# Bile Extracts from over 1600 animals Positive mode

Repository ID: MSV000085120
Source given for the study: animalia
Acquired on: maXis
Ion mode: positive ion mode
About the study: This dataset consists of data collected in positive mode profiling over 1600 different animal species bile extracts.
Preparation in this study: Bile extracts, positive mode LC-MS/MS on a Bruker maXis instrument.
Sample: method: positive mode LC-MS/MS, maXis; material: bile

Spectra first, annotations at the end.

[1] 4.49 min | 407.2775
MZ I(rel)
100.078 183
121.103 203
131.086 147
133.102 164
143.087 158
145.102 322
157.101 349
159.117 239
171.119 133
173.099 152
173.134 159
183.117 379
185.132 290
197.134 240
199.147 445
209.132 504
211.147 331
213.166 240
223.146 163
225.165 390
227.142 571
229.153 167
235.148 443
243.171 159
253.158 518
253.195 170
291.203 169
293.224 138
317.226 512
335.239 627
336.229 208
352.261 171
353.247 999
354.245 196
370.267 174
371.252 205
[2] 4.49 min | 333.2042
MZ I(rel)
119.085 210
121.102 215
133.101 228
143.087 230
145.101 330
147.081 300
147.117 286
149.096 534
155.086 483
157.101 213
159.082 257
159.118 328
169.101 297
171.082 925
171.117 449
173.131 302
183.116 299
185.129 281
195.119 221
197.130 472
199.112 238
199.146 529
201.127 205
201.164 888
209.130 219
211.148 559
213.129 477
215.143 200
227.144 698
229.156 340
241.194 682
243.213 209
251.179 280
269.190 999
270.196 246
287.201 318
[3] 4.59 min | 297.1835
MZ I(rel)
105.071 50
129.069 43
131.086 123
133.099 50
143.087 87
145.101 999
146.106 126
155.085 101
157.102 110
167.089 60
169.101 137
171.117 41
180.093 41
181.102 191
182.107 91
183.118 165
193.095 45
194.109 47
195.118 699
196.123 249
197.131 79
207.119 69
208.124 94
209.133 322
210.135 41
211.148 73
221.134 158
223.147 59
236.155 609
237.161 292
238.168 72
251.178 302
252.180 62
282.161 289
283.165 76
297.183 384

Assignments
1 (407.2775): Composition C24H39O5+; not identified further. Likely class: Steroids and steroid derivatives. Confidence 1.00.
Fragment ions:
  m/z 353.247 C24H33O2+
  m/z 352.261 C21H36O4+•
  m/z 336.229 C20H32O4+•
  m/z 335.239 C24H31O+
  m/z 317.226 C24H29+
  m/z 211.147 C16H19+
  m/z 209.132 C16H17+
  m/z 199.147 C15H19+
  m/z 197.134 C15H17+
  m/z 185.132 C14H17+
  m/z 183.117 C14H15+
  m/z 159.117 C12H15+
  m/z 157.101 C12H13+
  m/z 145.102 C11H13+
  m/z 131.086 C10H11+
2 (333.2042): Composition C20H29O4+; not identified further.
Fragment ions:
  m/z 287.201 C19H27O2+
  m/z 269.190 C19H25O+
  m/z 251.179 C19H23+
  m/z 241.194 C18H25+
  m/z 227.144 C16H19O+
  m/z 215.143 C15H19O+
  m/z 211.148 C16H19+
  m/z 201.164 C15H21+
  m/z 201.127 C14H17O+
  m/z 199.112 C14H15O+
  m/z 183.116 C14H15+
  m/z 171.117 C13H15+
  m/z 169.101 C13H13+
  m/z 157.101 C12H13+
  m/z 155.086 C12H11+
  m/z 149.096 C10H13O+
  m/z 147.117 C11H15+
  m/z 147.081 C10H11O+
  m/z 145.101 C11H13+
  m/z 133.101 C10H13+
  m/z 119.085 C9H11+
3 (297.1835): Composition C20H25O2+; not identified further. Confidence 1.00.
Fragment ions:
  m/z 297.183 C20H25O2+ precursor
  m/z 282.161 C19H22O2+•
  m/z 251.178 C19H23+
  m/z 236.155 C18H20+•
  m/z 223.147 C17H19+
  m/z 221.134 C17H17+
  m/z 211.148 C16H19+
  m/z 209.133 C16H17+
  m/z 197.131 C15H17+
  m/z 195.118 C15H15+
  m/z 183.118 C14H15+
  m/z 181.102 C14H13+
  m/z 171.117 C13H15+
  m/z 169.101 C13H13+
  m/z 155.085 C12H11+
  m/z 145.101 C11H13+
  m/z 131.086 C10H11+
